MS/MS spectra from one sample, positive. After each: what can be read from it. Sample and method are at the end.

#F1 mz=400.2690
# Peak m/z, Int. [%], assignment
400.271, 100, precursor
85.029, 42, C4H5O2+
86.097, 42, C5H12N+
69.070, 18, C5H9+
95.086, 18, C7H11+
161.133, 15, C12H17+
70.066, 14, C4H8N+
135.117, 12, C10H15+
60.081, 11, C3H10N+
121.102, 11, C9H13+
119.086, 11, C9H11+
81.070, 10, C6H9+
84.081, 10, C5H10N+
67.054, 9, C5H7+
Assignment: Lipid: CAR 14:2;O2 (C21H37NO6, [M+H]+). RT 4.0 min.

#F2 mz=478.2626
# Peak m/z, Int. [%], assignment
126.022, 100, C2H8NO3S+
335.237, 72, C24H31O+
208.064, 45, C7H14NO4S+
478.263, 44, precursor
460.252, 25, C26H38NO4S+
317.226, 21, C24H29+
353.248, 19, C24H33O2+
227.143, 16, C16H19O+
197.133, 12, C15H17+
253.159, 11, C18H21O+
209.133, 11, C16H17+
235.148, 10, C18H19+
199.148, 10, C15H19+
211.148, 9, C16H19+
Assignment: The ion is C26H40NO5S+. Class: Steroids and steroid derivatives. Estimated probability 1.00. RT 4.1 min.

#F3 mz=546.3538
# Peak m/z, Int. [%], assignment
156.077, 100, C6H10N3O2+
110.071, 81, C5H8N3+
86.097, 51, C5H12N+
546.356, 39, precursor
120.081, 22, C8H10N+
70.066, 21, C4H8N+
72.081, 12, C4H10N+
510.335, 12, C30H44N3O4+
84.081, 11, 
337.253, 6, C24H33O+
492.322, 6, C30H42N3O3+
528.343, 5, C30H46N3O5+
129.102, 4, 
542.341, 3, 
Assignment: C30H47N3O6, [M+H]+: His-CA or an isomer (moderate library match). CC(CCC(=O)NC(Cc1c[nH]cn1)C(=O)O)C1CCC2C3C(O)CC4CC(O)CCC4(C)C3CC(O)C12C. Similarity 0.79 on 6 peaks. RT 4.0 min.

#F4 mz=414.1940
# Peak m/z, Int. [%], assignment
151.076, 100, C9H11O2+
126.022, 53, C2H8NO3S+
191.107, 26, C12H15O2+
86.097, 26, C5H12N+
70.065, 9, C4H8N+
120.081, 9, C8H10N+
177.091, 8, C11H13O2+
276.126, 7, C12H22NO4S+
264.128, 7, C11H22NO4S+
81.070, 6, C6H9+
289.180, 5, C18H25O3+
123.118, 5, C9H15+
122.941, 4, 
412.208, 4, 
Assignment: Likely formula C20H31NO6S ([M+H]+, ion C20H32NO6S+). Class: Benzopyrans. Estimated probability 0.97. RT 4.0 min.
Possible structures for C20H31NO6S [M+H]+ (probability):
  Cc1c(O)cc2c(c1C)OC(C)(CCCC(C)C(=O)NCCS(=O)(=O)O)CC2 (in silico): 21%
  none of these: 79%

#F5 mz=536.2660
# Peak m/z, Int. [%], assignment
148.004, 100, 
411.250, 35, C24H36NaO4+
86.097, 22, C5H12N+
393.241, 17, 
126.022, 16, C2H8NO3S+
518.254, 12, C26H41NNaO6S+
70.065, 10, C4H8N+
72.081, 10, C4H10N+
84.081, 4, 
129.102, 4, 
110.072, 3, 
185.166, 3, 
236.060, 3, 
319.243, 3, 
Assignment: Likely formula C26H43NO7S ([M+Na]+, ion C26H43NNaO7S+). Class: Steroids and steroid derivatives. Estimated probability 0.96. RT 4.0 min.
Possible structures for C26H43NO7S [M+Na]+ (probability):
  7-oxo-taurodeoxycholate, CC(CCC(=O)NCCS(=O)(=O)O)C1CCC2C3C(=O)CC4CC(O)CCC4(C)C3CC(O)C12C: 10%
  none of these: 90%

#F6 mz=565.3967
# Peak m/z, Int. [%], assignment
565.397, 100, precursor
175.119, 20, C6H15N4O2+
158.093, 13, C6H12N3O2+
70.065, 11, C4H8N+
86.097, 6, 
116.071, 6, C5H10NO2+
112.087, 5, C5H10N3+
337.253, 5, 
115.087, 5, C5H11N2O+
319.241, 3, 
209.133, 3, C16H17+
547.385, 3, C30H51N4O5+
60.056, 3, 
494.342, 3, 
Assignment: [M+H]+ of Arg-CA (C30H52N4O6); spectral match. CC(CCC(=O)NC(CCCN=C(N)N)C(=O)O)C1CCC2C3C(O)CC4CC(O)CCC4(C)C3CC(O)C12C. RT 4.0 min.

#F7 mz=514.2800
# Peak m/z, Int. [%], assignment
126.022, 100, C2H8NO3S+
335.237, 72, C24H31O+
86.097, 44, C5H12N+
208.064, 27, C7H14NO4S+
478.265, 25, C26H40NO5S+
460.252, 21, C26H38NO4S+
317.226, 19, C24H29+
70.066, 17, C4H8N+
177.054, 16, C10H9O3+
353.247, 16, C24H33O2+
227.144, 15, C16H19O+
235.149, 14, C18H19+
72.081, 9, C4H10N+
253.160, 8, C18H21O+
Assignment: Likely formula C26H43NO7S ([M+H]+, ion C26H44NO7S+). Class: Steroids and steroid derivatives. Estimated probability 0.91. RT 4.0 min.
Possible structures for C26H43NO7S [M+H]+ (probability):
  7-oxo-taurodeoxycholate, CC(CCC(=O)NCCS(=O)(=O)O)C1CCC2C3C(=O)CC4CC(O)CCC4(C)C3CC(O)C12C: 18%
  CC(CCC(=O)NCCS(=O)(=O)O)C1CCC2C3C(=O)C(O)C4CC(O)CCC4(C)C3CCC12C (in silico): 4%
  CC(CCC(=O)NCCS(=O)(=O)O)C1CC(O)C2=C3CCC4CC(O)CCC4(C)C3CC(O)C21C (in silico): 3%
  none of these: 75%

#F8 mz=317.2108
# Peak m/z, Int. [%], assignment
187.148, 100, C14H19+
317.210, 75, precursor
299.201, 46, C20H27O2+
87.044, 37, C4H7O2+
117.070, 26, C9H9+
131.086, 25, C10H11+
271.206, 21, C19H27O+
175.148, 15, C13H19+
146.060, 11, 
95.085, 11, C7H11+
133.101, 9, C10H13+
119.086, 9, C9H11+
105.070, 9, C8H9+
145.101, 8, C11H13+
Assignment: Ion formula probably C20H29O3+. Estimated probability 0.79. RT 4.0 min.

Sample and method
Sample origin: Mus musculus
Instrument: Q Exactive
Material: ileum
Method: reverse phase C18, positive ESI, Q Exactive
Extract: methanol-water (1:1)
Study: ABX 3D Mouse Plates 1-16
